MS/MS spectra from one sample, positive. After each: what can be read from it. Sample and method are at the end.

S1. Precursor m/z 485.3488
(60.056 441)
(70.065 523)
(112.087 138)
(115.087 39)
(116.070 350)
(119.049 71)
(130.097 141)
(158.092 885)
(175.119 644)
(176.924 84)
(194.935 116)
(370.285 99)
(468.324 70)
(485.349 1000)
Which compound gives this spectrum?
Likely formula C28H44N4O3 ([M+H]+, ion C28H45N4O3+). Estimated probability 0.97. RT 5.6 min.
Assigned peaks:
m/z 70.065 C4H8N+
m/z 112.087 C5H10N3+
m/z 115.087 C5H11N2O+
m/z 116.070 C5H10NO2+
m/z 119.049 C8H7O+
m/z 130.097 C5H12N3O+
m/z 158.092 C6H12N3O2+
m/z 175.119 C6H15N4O2+
m/z 370.285 C23H36N3O+
m/z 468.324 C28H42N3O3+ loss of NH3
m/z 485.349 C28H45N4O3+ precursor

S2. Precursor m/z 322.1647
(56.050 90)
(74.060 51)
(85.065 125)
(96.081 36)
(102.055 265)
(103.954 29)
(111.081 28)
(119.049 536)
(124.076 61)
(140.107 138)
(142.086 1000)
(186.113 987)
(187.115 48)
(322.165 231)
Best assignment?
Composition C17H24NO5+; not identified further. Estimated probability 0.98. RT 3.9 min.
Assigned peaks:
m/z 56.050 C3H6N+
m/z 74.060 C3H8NO+
m/z 85.065 C5H9O+
m/z 102.055 C4H8NO2+
m/z 119.049 C8H7O+
m/z 124.076 C7H10NO+
m/z 140.107 C8H14NO+
m/z 142.086 C7H12NO2+
m/z 186.113 C9H16NO3+
m/z 322.165 C17H24NO5+ precursor

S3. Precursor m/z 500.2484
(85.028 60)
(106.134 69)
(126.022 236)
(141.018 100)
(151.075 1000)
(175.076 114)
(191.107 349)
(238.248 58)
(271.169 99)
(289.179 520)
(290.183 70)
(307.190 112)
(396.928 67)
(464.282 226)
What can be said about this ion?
Likely formula C24H34O10 ([M+NH4]+, ion C24H38NO10+). Estimated probability 0.96. RT 4.3 min.
Assigned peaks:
m/z 85.028 C4H5O2+
m/z 141.018 C6H5O4+
m/z 151.075 C9H11O2+
m/z 175.076 C11H11O2+
m/z 191.107 C12H15O2+
m/z 271.169 C18H23O2+
m/z 289.179 C18H25O3+
m/z 307.190 C18H27O4+

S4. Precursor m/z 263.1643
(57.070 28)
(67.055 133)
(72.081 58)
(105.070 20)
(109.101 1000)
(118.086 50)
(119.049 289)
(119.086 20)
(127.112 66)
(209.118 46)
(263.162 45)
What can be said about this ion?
Best ion formula, uncertain: C16H23O3+. Estimated probability 0.65. RT 4.5 min.
Assigned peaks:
m/z 67.055 C5H7+
m/z 109.101 C8H13+
m/z 119.049 C8H7O+
m/z 127.112 C8H15O+
m/z 209.118 C12H17O3+ loss of C4H6
m/z 263.162 C16H23O3+ precursor

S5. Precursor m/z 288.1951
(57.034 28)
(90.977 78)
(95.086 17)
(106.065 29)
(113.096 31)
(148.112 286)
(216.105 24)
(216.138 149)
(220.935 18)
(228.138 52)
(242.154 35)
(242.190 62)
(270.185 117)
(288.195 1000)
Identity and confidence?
Level 4: C18H26NO2+. RT 5.5 min.
Assigned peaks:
m/z 57.034 C3H5O+
m/z 95.086 C7H11+
m/z 106.065 C7H8N+
m/z 113.096 C7H13O+
m/z 148.112 C10H14N+
m/z 216.138 C14H18NO+ loss of C4H8O
m/z 228.138 C15H18NO+ loss of C3H8O
m/z 242.154 C16H20NO+ loss of C2H6O
m/z 242.190 C17H24N+ loss of CH2O2
m/z 270.185 C18H24NO+ loss of H2O
m/z 288.195 C18H26NO2+ precursor

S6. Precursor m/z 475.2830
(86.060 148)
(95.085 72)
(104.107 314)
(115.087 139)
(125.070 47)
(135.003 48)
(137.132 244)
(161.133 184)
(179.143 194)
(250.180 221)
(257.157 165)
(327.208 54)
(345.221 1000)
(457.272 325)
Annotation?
Likely formula C23H42N2O6S ([M+H]+, ion C23H43N2O6S+). Estimated probability 0.83. RT 5.2 min.
Assigned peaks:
m/z 86.060 C4H8NO+
m/z 95.085 C7H11+
m/z 104.107 C5H14NO+
m/z 115.087 C5H11N2O+
m/z 125.070 C6H9N2O+
m/z 137.132 C10H17+
m/z 161.133 C12H17+
m/z 179.143 C12H19O+
m/z 250.180 C15H24NO2+
m/z 257.157 C14H25O2S+
m/z 327.208 C20H27N2O2+
m/z 345.221 C17H33N2O3S+
m/z 457.272 C23H41N2O5S+ loss of H2O

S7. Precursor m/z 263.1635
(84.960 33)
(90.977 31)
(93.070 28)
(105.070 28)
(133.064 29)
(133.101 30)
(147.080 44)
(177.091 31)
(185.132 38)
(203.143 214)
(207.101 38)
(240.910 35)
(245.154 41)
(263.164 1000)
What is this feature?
Composition C16H23O3+; not identified further. Estimated probability 0.99. RT 5.2 min.
Assigned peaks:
m/z 93.070 C7H9+
m/z 105.070 C8H9+
m/z 133.064 C9H9O+
m/z 133.101 C10H13+
m/z 147.080 C10H11O+
m/z 177.091 C11H13O2+ loss of C5H10O
m/z 185.132 C14H17+ loss of C2H6O3
m/z 203.143 C14H19O+ loss of C2H4O2
m/z 207.101 C12H15O3+ loss of C4H8
m/z 245.154 C16H21O2+ loss of H2O
m/z 263.164 C16H23O3+ precursor

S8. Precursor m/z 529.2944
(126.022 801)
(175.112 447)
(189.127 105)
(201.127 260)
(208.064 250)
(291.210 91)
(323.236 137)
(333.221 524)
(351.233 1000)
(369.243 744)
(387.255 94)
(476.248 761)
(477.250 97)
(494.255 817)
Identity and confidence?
Likely formula C26H41NO7S ([M+NH4]+, ion C26H45N2O7S+). Likely class: Steroids and steroid derivatives. Estimated probability 0.92. RT 4.3 min.
Assigned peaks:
m/z 126.022 C2H8NO3S+
m/z 175.112 C12H15O+
m/z 189.127 C13H17O+
m/z 201.127 C14H17O+
m/z 208.064 C7H14NO4S+
m/z 291.210 C14H31N2O2S+
m/z 387.255 C21H39O4S+
m/z 476.248 C26H38NO5S+ loss of 2 H2O + NH3
m/z 494.255 C26H40NO6S+ loss of H2O + NH3

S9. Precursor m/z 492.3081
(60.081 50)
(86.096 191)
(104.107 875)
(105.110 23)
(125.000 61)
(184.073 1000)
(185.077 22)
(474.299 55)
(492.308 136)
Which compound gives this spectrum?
lysophosphatidylcholine; LPC 16:2; C24H46NO7P; [M+H]+. RT 5.5 min.
Assigned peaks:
m/z 60.081 C3H10N+
m/z 86.096 C5H12N+
m/z 104.107 C5H14NO+
m/z 125.000 C2H6O4P+
m/z 184.073 C5H15NO4P+
m/z 474.299 C24H45NO6P+ loss of H2O
m/z 492.308 C24H47NO7P+ precursor

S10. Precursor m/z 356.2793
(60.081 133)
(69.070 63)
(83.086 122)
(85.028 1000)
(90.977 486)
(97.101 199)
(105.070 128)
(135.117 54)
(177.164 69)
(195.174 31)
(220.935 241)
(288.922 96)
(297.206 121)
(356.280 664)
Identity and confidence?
acylcarnitine; CAR 13:1; C20H37NO4; [M+H]+. RT 5.4 min.
Assigned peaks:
m/z 60.081 C3H10N+
m/z 69.070 C5H9+
m/z 83.086 C6H11+
m/z 85.028 C4H5O2+
m/z 97.101 C7H13+
m/z 105.070 C8H9+
m/z 135.117 C10H15+
m/z 177.164 C13H21+
m/z 297.206 C17H29O4+ loss of C3H9N
m/z 356.280 C20H38NO4+ precursor

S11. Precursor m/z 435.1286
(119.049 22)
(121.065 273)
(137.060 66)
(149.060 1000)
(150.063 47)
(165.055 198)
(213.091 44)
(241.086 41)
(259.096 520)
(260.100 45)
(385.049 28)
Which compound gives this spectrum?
Likely formula C21H22O10 ([M+H]+, ion C21H23O10+). Estimated probability 0.96. RT 3.6 min.
Structure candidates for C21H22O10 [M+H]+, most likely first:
CC(C(=O)c1ccc(OC2OC(C(=O)O)C(O)C(O)C2O)cc1O)c1ccc(O)cc1: 0.23
none of these: 0.77
Assigned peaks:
m/z 121.065 C8H9O+
m/z 137.060 C8H9O2+
m/z 149.060 C9H9O2+
m/z 165.055 C9H9O3+
m/z 213.091 C14H13O2+
m/z 241.086 C15H13O3+
m/z 259.096 C15H15O4+

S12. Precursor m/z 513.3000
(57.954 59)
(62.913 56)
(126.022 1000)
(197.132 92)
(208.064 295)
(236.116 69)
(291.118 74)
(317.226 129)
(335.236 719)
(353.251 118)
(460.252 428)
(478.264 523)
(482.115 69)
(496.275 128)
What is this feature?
Likely formula C26H41NO6S ([M+NH4]+, ion C26H45N2O6S+). Estimated probability 0.96. RT 4.0 min.
Structure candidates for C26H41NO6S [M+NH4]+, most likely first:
CC(CCC(=O)NCCS(=O)(=O)O)C1CCC2C3C(O)CC4=CC(=O)CCC4(C)C3CCC12C: 0.13
none of these: 0.87
Assigned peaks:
m/z 126.022 C2H8NO3S+
m/z 197.132 C15H17+
m/z 208.064 C7H14NO4S+
m/z 353.251 C21H37O2S+
m/z 460.252 C26H38NO4S+ loss of 2 H2O + NH3
m/z 478.264 C26H40NO5S+ loss of H2O + NH3
m/z 496.275 C26H42NO6S+ loss of NH3

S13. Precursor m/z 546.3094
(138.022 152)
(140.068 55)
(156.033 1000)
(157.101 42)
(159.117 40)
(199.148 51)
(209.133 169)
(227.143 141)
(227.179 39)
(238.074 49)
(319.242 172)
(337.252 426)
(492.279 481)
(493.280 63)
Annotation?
Likely formula C27H47NO8S ([M+H]+, ion C27H48NO8S+). Estimated probability 0.95. RT 4.1 min.
Structure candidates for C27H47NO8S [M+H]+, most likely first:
CC(CCC(=O)NC(CO)CS(=O)(=O)O)C1CCC2C3C(O)CC4CC(O)CCC4(C)C3CC(O)C12C: 0.45
CC(CCC(=O)NCC(O)CS(=O)(=O)O)C1CCC2C3C(O)CC4CC(O)CCC4(C)C3CC(O)C12C (in silico): 0.07
none of these: 0.48
Assigned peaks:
m/z 138.022 C3H8NO3S+
m/z 156.033 C3H10NO4S+
m/z 157.101 C12H13+
m/z 199.148 C15H19+
m/z 209.133 C16H17+
m/z 227.143 C16H19O+
m/z 238.074 C8H16NO5S+
m/z 319.242 C24H31+
m/z 337.252 C24H33O+
m/z 492.279 C27H42NO5S+ loss of 3 H2O

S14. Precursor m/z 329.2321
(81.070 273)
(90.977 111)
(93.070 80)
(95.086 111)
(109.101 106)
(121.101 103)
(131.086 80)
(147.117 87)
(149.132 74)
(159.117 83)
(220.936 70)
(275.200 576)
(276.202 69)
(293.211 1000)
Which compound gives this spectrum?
Composition C18H33O5+; not identified further. Estimated probability 1.00. RT 4.3 min.
Assigned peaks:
m/z 81.070 C6H9+
m/z 93.070 C7H9+
m/z 95.086 C7H11+
m/z 109.101 C8H13+
m/z 121.101 C9H13+
m/z 131.086 C10H11+
m/z 147.117 C11H15+
m/z 149.132 C11H17+
m/z 159.117 C12H15+
m/z 275.200 C18H27O2+ loss of 3 H2O
m/z 293.211 C18H29O3+ loss of 2 H2O

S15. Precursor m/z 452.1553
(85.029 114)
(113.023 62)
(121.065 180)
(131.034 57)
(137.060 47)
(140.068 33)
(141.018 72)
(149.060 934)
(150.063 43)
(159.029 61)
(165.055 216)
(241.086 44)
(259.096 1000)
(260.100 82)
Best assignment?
Likely formula C21H22O10 ([M+NH4]+, ion C21H26NO10+). Estimated probability 0.97. RT 3.6 min.
Structure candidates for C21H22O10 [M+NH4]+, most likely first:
CC(C(=O)c1ccc(OC2OC(C(=O)O)C(O)C(O)C2O)cc1O)c1ccc(O)cc1: 0.16
O=C(CCc1ccccc1O)c1cc(O)ccc1OC1OC(C(=O)O)C(O)C(O)C1O: 0.05
O=C(CCc1ccccc1O)c1cc(OC2OC(C(=O)O)C(O)C(O)C2O)ccc1O: 0.04
none of these: 0.75
Assigned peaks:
m/z 85.029 C4H5O2+
m/z 113.023 C5H5O3+
m/z 121.065 C8H9O+
m/z 131.034 C5H7O4+
m/z 137.060 C8H9O2+
m/z 141.018 C6H5O4+
m/z 149.060 C9H9O2+
m/z 159.029 C6H7O5+
m/z 165.055 C9H9O3+
m/z 241.086 C15H13O3+
m/z 259.096 C15H15O4+

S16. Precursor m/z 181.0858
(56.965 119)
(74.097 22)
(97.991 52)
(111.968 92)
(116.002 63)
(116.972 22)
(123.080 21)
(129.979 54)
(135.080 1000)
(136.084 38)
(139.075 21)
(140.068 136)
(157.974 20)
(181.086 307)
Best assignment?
Likely formula C10H12O3 ([M+H]+, ion C10H13O3+). Estimated probability 0.95. RT 4.7 min.
Assigned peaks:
m/z 135.080 C9H11O+ loss of CH2O2
m/z 181.086 C10H13O3+ precursor

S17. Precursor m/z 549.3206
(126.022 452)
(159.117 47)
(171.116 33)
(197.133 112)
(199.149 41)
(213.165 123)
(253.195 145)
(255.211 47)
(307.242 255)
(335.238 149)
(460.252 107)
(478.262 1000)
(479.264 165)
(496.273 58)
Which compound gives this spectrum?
Likely formula C26H45NO8S ([M+NH4]+, ion C26H49N2O8S+). Likely class: Steroids and steroid derivatives. Estimated probability 0.95. RT 3.8 min.
Structure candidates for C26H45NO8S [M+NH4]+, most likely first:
CC(CC(O)C(=O)NCCS(=O)(=O)O)C1CCC2C3C(O)CC4CC(O)CCC4(C)C3CC(O)C12C: 0.27
CC(CC(O)C(=O)NCCS(=O)(=O)O)C1CC(O)C2C3C(O)CC4CC(O)CCC4(C)C3CCC12C: 0.06
none of these: 0.67
Assigned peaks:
m/z 126.022 C2H8NO3S+
m/z 159.117 C12H15+
m/z 197.133 C15H17+
m/z 199.149 C15H19+
m/z 213.165 C16H21+
m/z 253.195 C19H25+
m/z 255.211 C19H27+
m/z 460.252 C26H38NO4S+ loss of H11NO4
m/z 478.262 C26H40NO5S+ loss of H9NO3
m/z 496.273 C26H42NO6S+ loss of 2 H2O + NH3

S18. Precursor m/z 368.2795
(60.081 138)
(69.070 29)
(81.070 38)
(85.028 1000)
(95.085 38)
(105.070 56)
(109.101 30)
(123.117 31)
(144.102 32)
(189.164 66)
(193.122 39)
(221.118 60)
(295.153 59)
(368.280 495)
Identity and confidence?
Composition C21H38NO4+; not identified further. Estimated probability 1.00. RT 5.4 min.
Assigned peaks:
m/z 60.081 C3H10N+
m/z 85.028 C4H5O2+
m/z 105.070 C8H9+
m/z 189.164 C14H21+
m/z 368.280 C21H38NO4+ precursor

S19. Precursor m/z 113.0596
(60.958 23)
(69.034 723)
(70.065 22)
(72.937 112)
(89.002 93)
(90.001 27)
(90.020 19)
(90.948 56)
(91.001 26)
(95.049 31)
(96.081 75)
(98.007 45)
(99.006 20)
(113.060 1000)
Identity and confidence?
Composition C6H9O2+; not identified further. Estimated probability 0.98. RT 4.9 min.
Structure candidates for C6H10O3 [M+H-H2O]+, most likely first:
(Hydroxyethyl)methacrylate, C=C(C)C(=O)OCCO: 0.42
none of these: 0.58
Assigned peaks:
m/z 69.034 C4H5O+ loss of C2H4O
m/z 95.049 C6H7O+ loss of H2O
m/z 113.060 C6H9O2+ precursor

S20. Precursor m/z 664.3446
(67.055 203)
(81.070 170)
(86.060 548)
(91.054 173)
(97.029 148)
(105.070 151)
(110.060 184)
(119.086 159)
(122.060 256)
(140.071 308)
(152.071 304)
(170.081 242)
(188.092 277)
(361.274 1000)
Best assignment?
Likely formula C31H54NO12P ([M+H]+, ion C31H55NO12P+). Estimated probability 0.91. RT 5.9 min.
Structure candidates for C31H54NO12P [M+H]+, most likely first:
CCCCCC=CCC=CCC=CCC=CCCCC(=O)OC(CO)COP(=O)(O)OCCNCC1(O)OCC(O)C(O)C1O (in silico): 0.14
CCCCCC=CCC=CCC=CCC=CCCCC(=O)OCC(O)COP(=O)(O)OCCNCC1(O)OCC(O)C(O)C1O (in silico): 0.08
none of these: 0.78
Assigned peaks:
m/z 67.055 C5H7+
m/z 81.070 C6H9+
m/z 86.060 C4H8NO+
m/z 91.054 C7H7+
m/z 97.029 C5H5O2+
m/z 105.070 C8H9+
m/z 110.060 C6H8NO+
m/z 119.086 C9H11+
m/z 122.060 C7H8NO+
m/z 140.071 C7H10NO2+
m/z 152.071 C8H10NO2+
m/z 170.081 C8H12NO3+
m/z 188.092 C8H14NO4+
m/z 361.274 C23H37O3+

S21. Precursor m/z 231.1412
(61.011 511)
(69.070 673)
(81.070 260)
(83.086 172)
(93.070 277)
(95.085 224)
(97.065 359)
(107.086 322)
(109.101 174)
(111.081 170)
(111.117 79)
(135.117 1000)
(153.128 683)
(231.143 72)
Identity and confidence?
Composition C12H23O2S+; not identified further. Estimated probability 0.99. RT 4.1 min.
Assigned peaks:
m/z 61.011 C2H5S+
m/z 69.070 C5H9+
m/z 81.070 C6H9+
m/z 83.086 C6H11+
m/z 93.070 C7H9+
m/z 95.085 C7H11+
m/z 97.065 C6H9O+
m/z 107.086 C8H11+
m/z 109.101 C8H13+
m/z 111.081 C7H11O+
m/z 111.117 C8H15+
m/z 135.117 C10H15+ loss of C2H8O2S
m/z 153.128 C10H17O+ loss of C2H6OS
m/z 231.143 C12H23O2S+ precursor

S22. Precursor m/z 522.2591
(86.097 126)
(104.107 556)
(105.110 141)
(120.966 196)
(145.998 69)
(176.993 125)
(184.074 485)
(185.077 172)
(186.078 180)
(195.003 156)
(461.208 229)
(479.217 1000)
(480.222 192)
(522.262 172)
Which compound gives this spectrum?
Composition C25H42NNaO7P+; not identified further. Estimated probability 0.97. RT 5.8 min.
Assigned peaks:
m/z 86.097 C5H12N+
m/z 104.107 C5H14NO+
m/z 145.998 C2H6NNaO3P+
m/z 176.993 C3H7NaO5P+
m/z 195.003 C3H9NaO6P+
m/z 461.208 C23H35NaO6P+ loss of C2H7NO
m/z 479.217 C23H37NaO7P+ loss of C2H5N
m/z 522.262 C25H42NNaO7P+ precursor

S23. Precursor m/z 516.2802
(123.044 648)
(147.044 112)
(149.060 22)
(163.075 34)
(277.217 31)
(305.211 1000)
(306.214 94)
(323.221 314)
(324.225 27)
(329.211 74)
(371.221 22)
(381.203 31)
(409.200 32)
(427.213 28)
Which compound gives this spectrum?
Likely formula C25H38O10 ([M+NH4]+, ion C25H42NO10+). Estimated probability 0.96. RT 4.9 min.
Assigned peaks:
m/z 123.044 C7H7O2+
m/z 147.044 C9H7O2+
m/z 305.211 C19H29O3+
m/z 323.221 C19H31O4+

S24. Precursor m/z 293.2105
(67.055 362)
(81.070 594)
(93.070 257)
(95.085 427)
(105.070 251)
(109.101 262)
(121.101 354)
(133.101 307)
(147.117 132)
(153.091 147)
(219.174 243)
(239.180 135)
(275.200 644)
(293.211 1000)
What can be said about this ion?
Composition C18H29O3+; not identified further. Estimated probability 1.00. RT 4.3 min.
Assigned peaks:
m/z 67.055 C5H7+
m/z 81.070 C6H9+
m/z 93.070 C7H9+
m/z 95.085 C7H11+
m/z 105.070 C8H9+
m/z 109.101 C8H13+
m/z 121.101 C9H13+
m/z 133.101 C10H13+
m/z 147.117 C11H15+
m/z 153.091 C9H13O2+
m/z 219.174 C15H23O+ loss of C3H6O2
m/z 239.180 C18H23+ loss of 3 H2O
m/z 275.200 C18H27O2+ loss of H2O
m/z 293.211 C18H29O3+ precursor

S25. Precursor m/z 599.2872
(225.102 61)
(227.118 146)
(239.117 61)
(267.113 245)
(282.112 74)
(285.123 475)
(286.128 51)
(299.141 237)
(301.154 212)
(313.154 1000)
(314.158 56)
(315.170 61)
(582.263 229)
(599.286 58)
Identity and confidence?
Likely formula C34H38N4O6 ([M+H]+, ion C34H39N4O6+). Estimated probability 0.96. RT 4.0 min.
Structure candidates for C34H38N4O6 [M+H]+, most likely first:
C=CC1=C(C)C(=Cc2[nH]c(Cc3[nH]c(C=C4NC(=O)C(C)=C4C=C)c(C)c3CCC(=O)O)c(CCC(=O)OC)c2C)NC1=O: 0.05
C=CC1=C(C)C(=O)NC1=Cc1[nH]c(Cc2[nH]c(C=C3NC(=O)C(C)=C3C=C)c(C)c2CCC(=O)OC)c(CCC(=O)O)c1C: 0.05
C=CC1=C(C)C(=O)NC1=CC1=NC(C(C)c2[nH]c(C=C3NC(=O)C(C)=C3C=C)c(C)c2CCC(=O)O)C(CCC(=O)O)=C1C: 0.05
none of these: 0.85
Assigned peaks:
m/z 225.102 C14H13N2O+
m/z 227.118 C14H15N2O+
m/z 239.117 C15H15N2O+
m/z 267.113 C16H15N2O2+
m/z 282.112 C17H16NO3+
m/z 285.123 C16H17N2O3+
m/z 299.141 C20H17N3+•
m/z 301.154 C17H21N2O3+
m/z 313.154 C18H21N2O3+
m/z 315.170 C18H23N2O3+
m/z 582.263 C34H36N3O6+ loss of NH3
m/z 599.286 C34H39N4O6+ precursor

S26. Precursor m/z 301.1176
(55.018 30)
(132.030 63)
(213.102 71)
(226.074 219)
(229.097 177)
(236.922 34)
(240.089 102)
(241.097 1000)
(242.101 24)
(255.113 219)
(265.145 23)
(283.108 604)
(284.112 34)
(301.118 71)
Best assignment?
Composition C16H17N2O4+; not identified further. Estimated probability 1.00. RT 3.6 min.
Assigned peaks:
m/z 132.030 C4H6NO4+
m/z 213.102 C13H13N2O+ loss of C3H4O3
m/z 226.074 C13H10N2O2+•
m/z 229.097 C13H13N2O2+ loss of C3H4O2
m/z 240.089 C14H12N2O2+•
m/z 241.097 C14H13N2O2+ loss of C2H4O2
m/z 255.113 C15H15N2O2+ loss of CH2O2
m/z 283.108 C16H15N2O3+ loss of H2O
m/z 301.118 C16H17N2O4+ precursor

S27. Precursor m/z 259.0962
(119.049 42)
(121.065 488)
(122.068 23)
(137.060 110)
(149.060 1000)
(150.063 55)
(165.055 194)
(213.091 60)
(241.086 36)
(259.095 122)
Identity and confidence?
Composition C15H15O4+; not identified further. Estimated probability 1.00. RT 3.6 min.
Assigned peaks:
m/z 119.049 C8H7O+
m/z 121.065 C8H9O+
m/z 137.060 C8H9O2+
m/z 149.060 C9H9O2+
m/z 165.055 C9H9O3+ loss of C6H6O
m/z 213.091 C14H13O2+ loss of CH2O2
m/z 259.095 C15H15O4+ precursor

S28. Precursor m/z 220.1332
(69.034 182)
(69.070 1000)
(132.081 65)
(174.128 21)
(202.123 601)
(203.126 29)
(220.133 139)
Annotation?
Composition C13H18NO2+; not identified further. Estimated probability 0.90. RT 3.8 min.
Assigned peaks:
m/z 69.034 C4H5O+
m/z 69.070 C5H9+
m/z 132.081 C9H10N+ loss of C4H8O2
m/z 202.123 C13H16NO+ loss of H2O
m/z 220.133 C13H18NO2+ precursor

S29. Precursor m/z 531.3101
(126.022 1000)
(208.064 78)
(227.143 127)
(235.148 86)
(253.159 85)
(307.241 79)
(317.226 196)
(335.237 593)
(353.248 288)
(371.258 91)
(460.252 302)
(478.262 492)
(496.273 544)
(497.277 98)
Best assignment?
Level 3: related to the [M+NH4]+ ion of a known compound, CC(CCC(=O)O)C1CCC2C3C(O)CC4CC(NCCS(=O)(=O)O)CCC4(C)C3CC(O)C12C, with -H2 (-2.0157 Da). Formula C26H43NO7S, [M+NH4]+. The link is tentative. RT 3.8 min.
Assigned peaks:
m/z 126.022 C2H8NO3S+
m/z 227.143 C16H19O+
m/z 460.252 C26H38NO4S+ loss of H9NO3
m/z 478.262 C26H40NO5S+ loss of 2 H2O + NH3
m/z 496.273 C26H42NO6S+ loss of H2O + NH3

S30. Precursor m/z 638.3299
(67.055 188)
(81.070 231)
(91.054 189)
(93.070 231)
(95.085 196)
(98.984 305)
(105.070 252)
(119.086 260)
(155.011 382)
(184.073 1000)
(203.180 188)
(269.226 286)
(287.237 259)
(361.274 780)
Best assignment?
Composition C29H53NO12P+; not identified further. Likely class: Glycerophospholipids. Estimated probability 0.99. RT 5.9 min.
Assigned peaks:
m/z 67.055 C5H7+
m/z 81.070 C6H9+
m/z 91.054 C7H7+
m/z 93.070 C7H9+
m/z 95.085 C7H11+
m/z 98.984 H4O4P+
m/z 105.070 C8H9+
m/z 119.086 C9H11+
m/z 155.011 C3H8O5P+
m/z 184.073 C5H15NO4P+
m/z 203.180 C15H23+
m/z 269.226 C20H29+
m/z 287.237 C20H31O+
m/z 361.274 C23H37O3+

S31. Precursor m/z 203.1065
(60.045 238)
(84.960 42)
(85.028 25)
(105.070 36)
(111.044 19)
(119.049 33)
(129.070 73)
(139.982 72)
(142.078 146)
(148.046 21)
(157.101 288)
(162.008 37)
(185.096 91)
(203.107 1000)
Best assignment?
Composition C13H15O2+; not identified further. Estimated probability 0.99. RT 5.2 min.
Structure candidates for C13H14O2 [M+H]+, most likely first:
Incrustoporin, CCC1C=C(c2ccc(C)cc2)C(=O)O1: 0.05
CC1=C(C)C(c2ccc(C)cc2)OC1=O (in silico): 0.05
none of these: 0.90
Assigned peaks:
m/z 85.028 C4H5O2+
m/z 105.070 C8H9+ loss of C5H6O2
m/z 111.044 C6H7O2+ loss of C7H8
m/z 119.049 C8H7O+ loss of C5H8O
m/z 129.070 C10H9+ loss of C3H6O2
m/z 142.078 C11H10+•
m/z 157.101 C12H13+ loss of CH2O2
m/z 185.096 C13H13O+ loss of H2O
m/z 203.107 C13H15O2+ precursor

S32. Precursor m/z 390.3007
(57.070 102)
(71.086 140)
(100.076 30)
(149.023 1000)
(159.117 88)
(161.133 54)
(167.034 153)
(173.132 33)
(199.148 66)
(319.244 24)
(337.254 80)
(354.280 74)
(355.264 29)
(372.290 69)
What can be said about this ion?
Composition C24H40NO3+; not identified further. Estimated probability 0.99. RT 4.2 min.
Assigned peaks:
m/z 57.070 C4H9+
m/z 71.086 C5H11+
m/z 149.023 C8H5O3+
m/z 159.117 C12H15+
m/z 161.133 C12H17+
m/z 199.148 C15H19+
m/z 337.254 C24H33O+ loss of 2 H2O + NH3
m/z 354.280 C24H36NO+ loss of 2 H2O
m/z 372.290 C24H38NO2+ loss of H2O

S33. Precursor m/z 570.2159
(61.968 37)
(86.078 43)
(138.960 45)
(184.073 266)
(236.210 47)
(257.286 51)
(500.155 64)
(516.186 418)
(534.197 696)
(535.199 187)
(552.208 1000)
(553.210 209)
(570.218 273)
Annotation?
Best formula C24H37NO13 as [M+Na]+; not identified further. RT 3.7 min.
Assigned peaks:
m/z 184.073 C10H11NNaO+
m/z 552.208 C24H35NNaO12+ loss of H2O
m/z 570.218 C24H37NNaO13+ precursor
